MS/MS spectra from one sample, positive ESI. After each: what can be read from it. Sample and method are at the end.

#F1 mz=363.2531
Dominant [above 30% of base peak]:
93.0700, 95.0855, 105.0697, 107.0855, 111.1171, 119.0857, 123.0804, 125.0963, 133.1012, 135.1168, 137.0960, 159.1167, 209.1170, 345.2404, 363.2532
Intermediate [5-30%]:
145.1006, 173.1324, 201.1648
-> Composition C22H35O4+; not identified further. (p = 0.99). RT = 288 s.
Peak assignments: m/z 93.0700 C7H9+; m/z 95.0855 C7H11+; m/z 105.0697 C8H9+; m/z 107.0855 C8H11+; m/z 111.1171 C8H15+; m/z 119.0857 C9H11+; m/z 123.0804 C8H11O+; m/z 125.0963 C8H13O+; m/z 133.1012 C10H13+; m/z 135.1168 C10H15+; m/z 137.0960 C9H13O+; m/z 145.1006 C11H13+; m/z 159.1167 C12H15+; m/z 173.1324 C13H17+; m/z 201.1648 C15H21+; m/z 209.1170 C12H17O3+; m/z 363.2532 C22H35O4+ (precursor)

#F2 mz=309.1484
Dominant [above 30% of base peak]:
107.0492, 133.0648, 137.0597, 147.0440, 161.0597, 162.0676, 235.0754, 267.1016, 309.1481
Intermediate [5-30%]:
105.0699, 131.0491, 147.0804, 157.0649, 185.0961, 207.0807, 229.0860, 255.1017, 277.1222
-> Composition C20H21O3+; not identified further. (p = 0.98). RT = 288 s.
Peak assignments: m/z 105.0699 C8H9+; m/z 107.0492 C7H7O+; m/z 131.0491 C9H7O+; m/z 133.0648 C9H9O+; m/z 137.0597 C8H9O2+; m/z 147.0440 C9H7O2+; m/z 147.0804 C10H11O+; m/z 157.0649 C11H9O+; m/z 161.0597 C10H9O2+; m/z 162.0676 C10H10O2+•; m/z 185.0961 C13H13O+; m/z 207.0807 C15H11O+; m/z 229.0860 C14H13O3+ loss of C6H8; m/z 235.0754 C16H11O2+ loss of C4H10O; m/z 255.1017 C16H15O3+ loss of C4H6; m/z 267.1016 C17H15O3+ loss of C3H6; m/z 277.1222 C19H17O2+ loss of CH4O; m/z 309.1481 C20H21O3+ (precursor)

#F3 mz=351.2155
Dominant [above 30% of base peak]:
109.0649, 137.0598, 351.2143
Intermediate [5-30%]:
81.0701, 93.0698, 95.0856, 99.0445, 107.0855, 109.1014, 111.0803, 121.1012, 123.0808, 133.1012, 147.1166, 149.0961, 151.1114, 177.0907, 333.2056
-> No confident match or formula. RT = 289 s

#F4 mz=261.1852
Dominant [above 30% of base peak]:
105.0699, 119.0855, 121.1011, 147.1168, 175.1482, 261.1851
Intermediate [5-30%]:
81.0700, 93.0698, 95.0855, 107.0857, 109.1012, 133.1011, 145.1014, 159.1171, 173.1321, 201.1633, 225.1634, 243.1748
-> Composition C17H25O2+; not identified further. (p = 0.99). RT = 290 s.
Peak assignments: m/z 81.0700 C6H9+; m/z 93.0698 C7H9+; m/z 95.0855 C7H11+; m/z 105.0699 C8H9+; m/z 107.0857 C8H11+; m/z 109.1012 C8H13+; m/z 119.0855 C9H11+; m/z 121.1011 C9H13+; m/z 133.1011 C10H13+; m/z 145.1014 C11H13+; m/z 147.1168 C11H15+; m/z 159.1171 C12H15+; m/z 173.1321 C13H17+ loss of C4H8O2; m/z 175.1482 C13H19+ loss of C4H6O2; m/z 201.1633 C15H21+ loss of C2H4O2; m/z 225.1634 C17H21+ loss of 2 H2O; m/z 243.1748 C17H23O+ loss of H2O; m/z 261.1851 C17H25O2+ (precursor)

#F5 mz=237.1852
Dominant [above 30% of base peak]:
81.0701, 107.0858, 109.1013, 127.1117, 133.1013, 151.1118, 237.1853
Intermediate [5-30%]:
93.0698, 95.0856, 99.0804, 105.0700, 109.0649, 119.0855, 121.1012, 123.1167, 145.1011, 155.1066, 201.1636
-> Likely formula C15H24O2 ([M+H]+, ion C15H25O2+). (p = 0.96). RT = 292 s.
Peak assignments: m/z 81.0701 C6H9+; m/z 93.0698 C7H9+; m/z 95.0856 C7H11+; m/z 99.0804 C6H11O+; m/z 105.0700 C8H9+; m/z 107.0858 C8H11+; m/z 109.0649 C7H9O+; m/z 109.1013 C8H13+; m/z 119.0855 C9H11+; m/z 121.1012 C9H13+; m/z 123.1167 C9H15+; m/z 127.1117 C8H15O+; m/z 133.1013 C10H13+; m/z 151.1118 C10H15O+ loss of C5H10O; m/z 155.1066 C9H15O2+ loss of C6H10; m/z 201.1636 C15H21+ loss of 2 H2O; m/z 237.1853 C15H25O2+ (precursor)

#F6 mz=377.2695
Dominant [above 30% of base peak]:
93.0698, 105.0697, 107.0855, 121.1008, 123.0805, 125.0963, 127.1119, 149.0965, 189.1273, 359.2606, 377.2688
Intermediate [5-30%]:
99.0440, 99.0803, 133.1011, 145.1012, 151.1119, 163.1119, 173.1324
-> Composition C23H37O4+; not identified further. This ion alone may not settle the call. (p = 0.93). RT = 295 s.
Peak assignments: m/z 93.0698 C7H9+; m/z 99.0440 C5H7O2+; m/z 99.0803 C6H11O+; m/z 105.0697 C8H9+; m/z 107.0855 C8H11+; m/z 121.1008 C9H13+; m/z 123.0805 C8H11O+; m/z 125.0963 C8H13O+; m/z 127.1119 C8H15O+; m/z 133.1011 C10H13+; m/z 145.1012 C11H13+; m/z 149.0965 C10H13O+; m/z 151.1119 C10H15O+; m/z 163.1119 C11H15O+; m/z 173.1324 C13H17+; m/z 189.1273 C13H17O+; m/z 377.2688 C23H37O4+ (precursor)

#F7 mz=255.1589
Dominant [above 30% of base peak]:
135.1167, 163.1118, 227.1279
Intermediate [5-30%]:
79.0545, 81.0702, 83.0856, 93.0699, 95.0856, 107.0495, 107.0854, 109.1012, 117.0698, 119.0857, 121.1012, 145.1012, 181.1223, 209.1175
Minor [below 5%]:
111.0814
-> Likely formula C14H22O4 ([M+H]+, ion C14H23O4+). (p = 0.98). RT = 296 s.
Peak assignments: m/z 79.0545 C6H7+; m/z 81.0702 C6H9+; m/z 83.0856 C6H11+; m/z 93.0699 C7H9+; m/z 95.0856 C7H11+; m/z 107.0495 C7H7O+; m/z 107.0854 C8H11+; m/z 109.1012 C8H13+; m/z 111.0814 C7H11O+; m/z 117.0698 C9H9+; m/z 119.0857 C9H11+; m/z 121.1012 C9H13+; m/z 135.1167 C10H15+; m/z 145.1012 C11H13+; m/z 163.1118 C11H15O+ loss of C3H8O3; m/z 181.1223 C11H17O2+ loss of C3H6O2; m/z 209.1175 C12H17O3+ loss of C2H6O; m/z 227.1279 C12H19O4+ loss of C2H4

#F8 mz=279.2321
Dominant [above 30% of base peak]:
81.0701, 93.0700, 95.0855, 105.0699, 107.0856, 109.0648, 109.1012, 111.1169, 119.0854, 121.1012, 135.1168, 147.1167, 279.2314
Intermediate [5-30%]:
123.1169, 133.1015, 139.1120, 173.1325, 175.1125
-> Composition C18H31O2+; not identified further. (p = 1.00). RT = 299 s.
Peak assignments: m/z 81.0701 C6H9+; m/z 93.0700 C7H9+; m/z 95.0855 C7H11+; m/z 105.0699 C8H9+; m/z 107.0856 C8H11+; m/z 109.0648 C7H9O+; m/z 109.1012 C8H13+; m/z 111.1169 C8H15+; m/z 119.0854 C9H11+; m/z 121.1012 C9H13+; m/z 123.1169 C9H15+; m/z 133.1015 C10H13+; m/z 135.1168 C10H15+; m/z 139.1120 C9H15O+; m/z 147.1167 C11H15+; m/z 279.2314 C18H31O2+ (precursor)

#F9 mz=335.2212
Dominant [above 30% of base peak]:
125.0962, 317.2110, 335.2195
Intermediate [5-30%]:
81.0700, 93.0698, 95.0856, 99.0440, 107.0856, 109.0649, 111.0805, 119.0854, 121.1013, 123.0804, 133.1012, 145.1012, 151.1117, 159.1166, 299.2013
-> Unknown. RT = 299 s

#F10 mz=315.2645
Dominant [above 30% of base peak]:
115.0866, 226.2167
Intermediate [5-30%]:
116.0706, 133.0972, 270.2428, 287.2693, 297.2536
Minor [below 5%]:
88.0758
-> Likely formula C17H34N2O3 ([M+H]+, ion C17H35N2O3+). (p = 0.90). RT = 303 s.
Peak assignments: m/z 115.0866 C5H11N2O+; m/z 116.0706 C5H10NO2+; m/z 133.0972 C5H13N2O2+; m/z 226.2167 C14H28NO+ loss of C3H7NO2; m/z 270.2428 C16H32NO2+ loss of CH3NO; m/z 287.2693 C16H35N2O2+ loss of CO; m/z 297.2536 C17H33N2O2+ loss of H2O

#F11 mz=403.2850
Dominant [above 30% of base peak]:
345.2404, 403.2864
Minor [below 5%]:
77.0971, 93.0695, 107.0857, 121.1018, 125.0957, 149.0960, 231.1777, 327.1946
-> Unassigned. RT = 304 s

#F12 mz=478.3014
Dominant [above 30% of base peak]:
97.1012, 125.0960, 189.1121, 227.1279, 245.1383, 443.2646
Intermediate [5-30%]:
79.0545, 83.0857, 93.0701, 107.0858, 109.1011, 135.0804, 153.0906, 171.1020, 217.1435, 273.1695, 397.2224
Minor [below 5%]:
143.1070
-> Likely formula C23H40O9 ([M+NH4]+, ion C23H44NO9+). (p = 0.99). RT = 309 s.
Candidates for C23H40O9 [M+NH4]+, with the chance of each: CCOC(=O)CCCCCCCC(=O)OCC(O)COC(=O)CCCCCCCC(=O)O (in silico) (8%); CCOC(=O)CCCCCCCC(=O)OCC(CO)OC(=O)CCCCCCCC(=O)O (in silico) (6%); CCOC(=O)CCCCCCCC(=O)OC(CO)COC(=O)CCCCCCCC(=O)O (in silico) (3%); not listed (83%)
Peak assignments: m/z 79.0545 C6H7+; m/z 83.0857 C6H11+; m/z 93.0701 C7H9+; m/z 97.1012 C7H13+; m/z 107.0858 C8H11+; m/z 109.1011 C8H13+; m/z 125.0960 C8H13O+; m/z 135.0804 C9H11O+; m/z 143.1070 C8H15O2+; m/z 153.0906 C9H13O2+; m/z 171.1020 C9H15O3+; m/z 189.1121 C9H17O4+; m/z 217.1435 C11H21O4+; m/z 227.1279 C12H19O4+; m/z 245.1383 C12H21O5+; m/z 273.1695 C14H25O5+; m/z 397.2224 C21H33O7+ loss of C2H11NO2; m/z 443.2646 C23H39O8+ loss of H2O + NH3

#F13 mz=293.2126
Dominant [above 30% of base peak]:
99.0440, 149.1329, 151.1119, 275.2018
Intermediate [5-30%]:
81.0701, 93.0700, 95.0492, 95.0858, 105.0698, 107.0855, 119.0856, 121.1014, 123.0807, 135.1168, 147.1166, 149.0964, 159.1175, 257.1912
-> No annotation. RT = 311 s

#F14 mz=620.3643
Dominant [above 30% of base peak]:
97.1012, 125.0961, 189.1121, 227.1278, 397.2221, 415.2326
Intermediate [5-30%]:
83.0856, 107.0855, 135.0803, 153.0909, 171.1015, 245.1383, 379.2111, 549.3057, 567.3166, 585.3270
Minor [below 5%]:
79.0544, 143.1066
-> Tentative composition C30H54NO12+. RT = 312 s.
Peak assignments: m/z 83.0856 C6H11+; m/z 97.1012 C7H13+; m/z 107.0855 C8H11+; m/z 125.0961 C8H13O+; m/z 135.0803 C9H11O+; m/z 143.1066 C8H15O2+; m/z 153.0909 C9H13O2+; m/z 171.1015 C9H15O3+; m/z 189.1121 C9H17O4+; m/z 227.1278 C12H19O4+; m/z 245.1383 C12H21O5+; m/z 397.2221 C21H33O7+; m/z 415.2326 C21H35O8+; m/z 549.3057 C30H45O9+ loss of H9NO3; m/z 567.3166 C30H47O10+ loss of 2 H2O + NH3; m/z 585.3270 C30H49O11+ loss of H2O + NH3

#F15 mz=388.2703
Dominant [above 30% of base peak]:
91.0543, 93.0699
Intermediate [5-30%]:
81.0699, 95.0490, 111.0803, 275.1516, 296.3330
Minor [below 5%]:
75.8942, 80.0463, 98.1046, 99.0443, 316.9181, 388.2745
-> Composition C20H38NO6+; not identified further. (p = 0.91). RT = 314 s.
Peak assignments: m/z 81.0699 C6H9+; m/z 91.0543 C7H7+; m/z 93.0699 C7H9+; m/z 95.0490 C6H7O+; m/z 99.0443 C5H7O2+; m/z 111.0803 C7H11O+

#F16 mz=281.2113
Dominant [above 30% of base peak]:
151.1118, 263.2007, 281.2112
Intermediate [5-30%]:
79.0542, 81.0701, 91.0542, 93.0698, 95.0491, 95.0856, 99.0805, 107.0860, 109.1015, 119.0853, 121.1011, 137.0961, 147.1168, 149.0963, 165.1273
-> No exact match. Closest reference: 8-[3-oxo-2-[(E)-pent-2-enyl]cyclopenten-1-yl]octanoic acid, CCC=CCC1=C(CCCCCCCC(=O)O)CCC1=O ([M+H]+ 293.2111), shifted by -12.0000 (-C). Likely C17H28O3, observed as [M+H]+. Treat the relationship as a lead only. RT = 317 s.
Peak assignments: m/z 79.0542 C6H7+; m/z 81.0701 C6H9+; m/z 91.0542 C7H7+; m/z 93.0698 C7H9+; m/z 95.0491 C6H7O+; m/z 95.0856 C7H11+; m/z 107.0860 C8H11+; m/z 109.1015 C8H13+; m/z 119.0853 C9H11+; m/z 121.1011 C9H13+; m/z 137.0961 C9H13O+; m/z 147.1168 C11H15+; m/z 149.0963 C10H13O+; m/z 151.1118 C10H15O+; m/z 165.1273 C11H17O+; m/z 263.2007 C17H27O2+ loss of H2O; m/z 281.2112 C17H29O3+ (precursor)

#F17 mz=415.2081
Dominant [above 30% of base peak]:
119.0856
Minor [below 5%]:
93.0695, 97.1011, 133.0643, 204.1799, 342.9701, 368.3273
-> No confident match or formula. RT = 318 s

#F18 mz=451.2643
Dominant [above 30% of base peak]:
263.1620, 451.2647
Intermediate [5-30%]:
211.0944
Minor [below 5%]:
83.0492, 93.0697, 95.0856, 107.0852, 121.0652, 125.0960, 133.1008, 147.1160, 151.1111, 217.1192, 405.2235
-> Unknown. RT = 320 s

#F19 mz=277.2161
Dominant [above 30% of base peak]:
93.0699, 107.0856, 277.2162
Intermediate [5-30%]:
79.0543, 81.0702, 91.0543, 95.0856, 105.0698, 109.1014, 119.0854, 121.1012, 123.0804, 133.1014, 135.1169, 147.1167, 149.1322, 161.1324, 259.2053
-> Composition C18H29O2+; not identified further. (p = 1.00). RT = 322 s.
Peak assignments: m/z 79.0543 C6H7+; m/z 81.0702 C6H9+; m/z 91.0543 C7H7+; m/z 93.0699 C7H9+; m/z 95.0856 C7H11+; m/z 105.0698 C8H9+; m/z 107.0856 C8H11+; m/z 109.1014 C8H13+; m/z 119.0854 C9H11+; m/z 121.1012 C9H13+; m/z 123.0804 C8H11O+; m/z 133.1014 C10H13+; m/z 135.1169 C10H15+; m/z 147.1167 C11H15+; m/z 149.1322 C11H17+; m/z 161.1324 C12H17+; m/z 259.2053 C18H27O+ loss of H2O; m/z 277.2162 C18H29O2+ (precursor)

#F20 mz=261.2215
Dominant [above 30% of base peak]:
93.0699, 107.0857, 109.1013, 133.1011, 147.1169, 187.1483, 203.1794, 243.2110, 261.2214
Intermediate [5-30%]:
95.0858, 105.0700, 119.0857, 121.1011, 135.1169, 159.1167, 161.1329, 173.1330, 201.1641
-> Composition C18H29O+; not identified further. (p = 1.00). RT = 329 s.
Peak assignments: m/z 93.0699 C7H9+; m/z 95.0858 C7H11+; m/z 105.0700 C8H9+; m/z 107.0857 C8H11+; m/z 109.1013 C8H13+; m/z 119.0857 C9H11+; m/z 121.1011 C9H13+; m/z 133.1011 C10H13+; m/z 135.1169 C10H15+; m/z 147.1169 C11H15+; m/z 159.1167 C12H15+; m/z 161.1329 C12H17+; m/z 173.1330 C13H17+ loss of C5H12O; m/z 187.1483 C14H19+ loss of C4H10O; m/z 201.1641 C15H21+ loss of C3H8O; m/z 203.1794 C15H23+ loss of C3H6O; m/z 243.2110 C18H27+ loss of H2O; m/z 261.2214 C18H29O+ (precursor)

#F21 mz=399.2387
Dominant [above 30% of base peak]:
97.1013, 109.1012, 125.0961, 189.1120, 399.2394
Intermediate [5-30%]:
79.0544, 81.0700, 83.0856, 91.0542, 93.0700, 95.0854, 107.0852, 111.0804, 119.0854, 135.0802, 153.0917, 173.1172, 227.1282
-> Composition C21H35O7+; not identified further. May be an in-source fragment. (p = 0.94). RT = 330 s.
Peak assignments: m/z 79.0544 C6H7+; m/z 81.0700 C6H9+; m/z 83.0856 C6H11+; m/z 91.0542 C7H7+; m/z 93.0700 C7H9+; m/z 95.0854 C7H11+; m/z 97.1013 C7H13+; m/z 107.0852 C8H11+; m/z 109.1012 C8H13+; m/z 111.0804 C7H11O+; m/z 119.0854 C9H11+; m/z 125.0961 C8H13O+; m/z 135.0802 C9H11O+; m/z 153.0917 C9H13O2+; m/z 173.1172 C9H17O3+; m/z 189.1120 C9H17O4+; m/z 227.1282 C12H19O4+; m/z 399.2394 C21H35O7+ (precursor)

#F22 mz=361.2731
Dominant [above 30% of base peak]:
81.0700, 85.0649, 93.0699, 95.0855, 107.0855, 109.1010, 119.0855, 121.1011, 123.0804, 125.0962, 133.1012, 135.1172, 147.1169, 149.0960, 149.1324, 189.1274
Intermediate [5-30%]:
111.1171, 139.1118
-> Level 3: related to FA 18:4 ethyl ester, with +C3H4O (+56.0262 Da). Likely C23H36O3, observed as [M+H]+. The link is tentative. RT = 336 s.
Peak assignments: m/z 81.0700 C6H9+; m/z 85.0649 C5H9O+; m/z 93.0699 C7H9+; m/z 95.0855 C7H11+; m/z 107.0855 C8H11+; m/z 109.1010 C8H13+; m/z 119.0855 C9H11+; m/z 121.1011 C9H13+; m/z 123.0804 C8H11O+; m/z 125.0962 C8H13O+; m/z 133.1012 C10H13+; m/z 135.1172 C10H15+; m/z 139.1118 C9H15O+; m/z 147.1169 C11H15+; m/z 149.0960 C10H13O+; m/z 149.1324 C11H17+; m/z 189.1274 C13H17O+

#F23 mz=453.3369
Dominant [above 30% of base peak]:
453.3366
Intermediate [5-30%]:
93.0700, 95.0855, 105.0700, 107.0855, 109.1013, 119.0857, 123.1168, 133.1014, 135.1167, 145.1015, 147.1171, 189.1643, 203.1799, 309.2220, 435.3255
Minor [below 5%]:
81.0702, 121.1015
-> Composition C30H45O3+; not identified further. (p = 1.00). RT = 337 s.
Peak assignments: m/z 81.0702 C6H9+; m/z 93.0700 C7H9+; m/z 95.0855 C7H11+; m/z 105.0700 C8H9+; m/z 107.0855 C8H11+; m/z 109.1013 C8H13+; m/z 119.0857 C9H11+; m/z 121.1015 C9H13+; m/z 123.1168 C9H15+; m/z 133.1014 C10H13+; m/z 135.1167 C10H15+; m/z 145.1015 C11H13+; m/z 147.1171 C11H15+; m/z 189.1643 C14H21+; m/z 203.1799 C15H23+; m/z 309.2220 C22H29O+; m/z 435.3255 C30H43O2+ loss of H2O; m/z 453.3366 C30H45O3+ (precursor)

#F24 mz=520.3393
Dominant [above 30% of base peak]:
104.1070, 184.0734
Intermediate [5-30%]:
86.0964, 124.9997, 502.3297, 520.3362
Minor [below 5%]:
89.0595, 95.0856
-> Fragments are those of a lysophosphatidylcholine. Mass fits LPC 18:2, C26H50NO7P, as [M+H]+. RT = 337 s.
Peak assignments: m/z 86.0964 C5H12N+; m/z 104.1070 C5H14NO+; m/z 124.9997 C2H6O4P+; m/z 184.0734 C5H15NO4P+; m/z 502.3297 C26H49NO6P+ loss of H2O; m/z 520.3362 C26H51NO7P+ (precursor)

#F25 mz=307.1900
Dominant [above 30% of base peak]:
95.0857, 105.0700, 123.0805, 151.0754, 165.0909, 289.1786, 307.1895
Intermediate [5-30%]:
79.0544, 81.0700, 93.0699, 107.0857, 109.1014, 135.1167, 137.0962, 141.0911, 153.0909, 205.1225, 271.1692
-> Composition C18H27O4+; not identified further. (p = 1.00). RT = 337 s.
Peak assignments: m/z 79.0544 C6H7+; m/z 81.0700 C6H9+; m/z 93.0699 C7H9+; m/z 95.0857 C7H11+; m/z 105.0700 C8H9+; m/z 107.0857 C8H11+; m/z 109.1014 C8H13+; m/z 123.0805 C8H11O+; m/z 135.1167 C10H15+; m/z 137.0962 C9H13O+; m/z 141.0911 C8H13O2+; m/z 151.0754 C9H11O2+; m/z 153.0909 C9H13O2+; m/z 165.0909 C10H13O2+; m/z 205.1225 C13H17O2+; m/z 271.1692 C18H23O2+ loss of 2 H2O; m/z 289.1786 C18H25O3+ loss of H2O; m/z 307.1895 C18H27O4+ (precursor)

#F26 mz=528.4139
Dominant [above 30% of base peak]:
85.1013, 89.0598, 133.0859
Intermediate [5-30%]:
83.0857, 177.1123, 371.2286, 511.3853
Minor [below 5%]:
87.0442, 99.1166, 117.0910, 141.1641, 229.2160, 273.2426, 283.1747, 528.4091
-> Likely formula C26H54O9 ([M+NH4]+, ion C26H58NO9+). (p = 1.00). RT = 338 s.
Candidates for C26H54O9 [M+NH4]+, with the chance of each: CCCCCCCCCCOCCOCCOCCOCCOCCOCCOCCOCCO (46%); CC(C)CCCCCCCOCCOCCOCCOCCOCCOCCOCCOCCO (5%); not listed (49%)
Peak assignments: m/z 83.0857 C6H11+; m/z 85.1013 C6H13+; m/z 89.0598 C4H9O2+; m/z 117.0910 C6H13O2+; m/z 133.0859 C6H13O3+; m/z 177.1123 C8H17O4+; m/z 371.2286 C16H35O9+; m/z 511.3853 C26H55O9+ loss of NH3; m/z 528.4091 C26H58NO9+ (precursor)

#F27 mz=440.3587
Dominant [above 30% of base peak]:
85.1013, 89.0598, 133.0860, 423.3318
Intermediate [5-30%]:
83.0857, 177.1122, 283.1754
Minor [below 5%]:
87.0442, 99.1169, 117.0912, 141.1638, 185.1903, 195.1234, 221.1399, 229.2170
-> Likely formula C22H46O7 ([M+NH4]+, ion C22H50NO7+). (p = 0.99). RT = 341 s.
Candidates for C22H46O7 [M+NH4]+, with the chance of each: CCCCCCCCCCOCCOCCOCCOCCOCCOCCO (45%); CC(C)CCCCCCCOCCOCCOCCOCCOCCOCCO (6%); not listed (49%)
Peak assignments: m/z 83.0857 C6H11+; m/z 85.1013 C6H13+; m/z 89.0598 C4H9O2+; m/z 133.0860 C6H13O3+; m/z 177.1122 C8H17O4+; m/z 229.2170 C14H29O2+; m/z 283.1754 C12H27O7+; m/z 423.3318 C22H47O7+ loss of NH3

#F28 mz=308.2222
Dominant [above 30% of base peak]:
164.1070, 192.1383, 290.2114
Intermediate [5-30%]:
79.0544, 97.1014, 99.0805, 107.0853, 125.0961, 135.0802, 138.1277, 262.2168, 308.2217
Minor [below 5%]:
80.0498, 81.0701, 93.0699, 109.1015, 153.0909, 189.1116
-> Likely formula C18H29NO3 ([M+H]+, ion C18H30NO3+). (p = 0.99). RT = 341 s.
Candidates for C18H29NO3 [M+H]+, with the chance of each: CCCCCc1ccc(C(=O)CCCCCCCC(=O)O)[nH]1 (in silico) (19%); not listed (81%)
Peak assignments: m/z 79.0544 C6H7+; m/z 80.0498 C5H6N+; m/z 81.0701 C6H9+; m/z 97.1014 C7H13+; m/z 99.0805 C6H11O+; m/z 107.0853 C8H11+; m/z 109.1015 C8H13+; m/z 125.0961 C8H13O+; m/z 135.0802 C9H11O+; m/z 138.1277 C9H16N+; m/z 164.1070 C10H14NO+; m/z 192.1383 C12H18NO+; m/z 262.2168 C17H28NO+ loss of CH2O2; m/z 290.2114 C18H28NO2+ loss of H2O; m/z 308.2217 C18H30NO3+ (precursor)

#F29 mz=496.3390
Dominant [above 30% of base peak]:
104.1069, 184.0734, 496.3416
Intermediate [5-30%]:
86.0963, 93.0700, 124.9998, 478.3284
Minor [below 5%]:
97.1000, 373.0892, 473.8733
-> Fragments are those of a lysophosphatidylcholine. Mass fits LPC 16:0, C24H50NO7P, as [M+H]+. RT = 348 s.
Peak assignments: m/z 86.0963 C5H12N+; m/z 93.0700 C7H9+; m/z 104.1069 C5H14NO+; m/z 124.9998 C2H6O4P+; m/z 184.0734 C5H15NO4P+; m/z 478.3284 C24H49NO6P+ loss of H2O; m/z 496.3416 C24H51NO7P+ (precursor)

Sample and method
Organism listed for the study: Homo sapiens
MS platform: Q Exactive
Preparation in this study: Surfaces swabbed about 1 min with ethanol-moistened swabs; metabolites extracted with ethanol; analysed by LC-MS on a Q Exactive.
Material: surface swab
Extract: ethanol
Setting: house
Dataset: Homechem LCMS data
MassIVE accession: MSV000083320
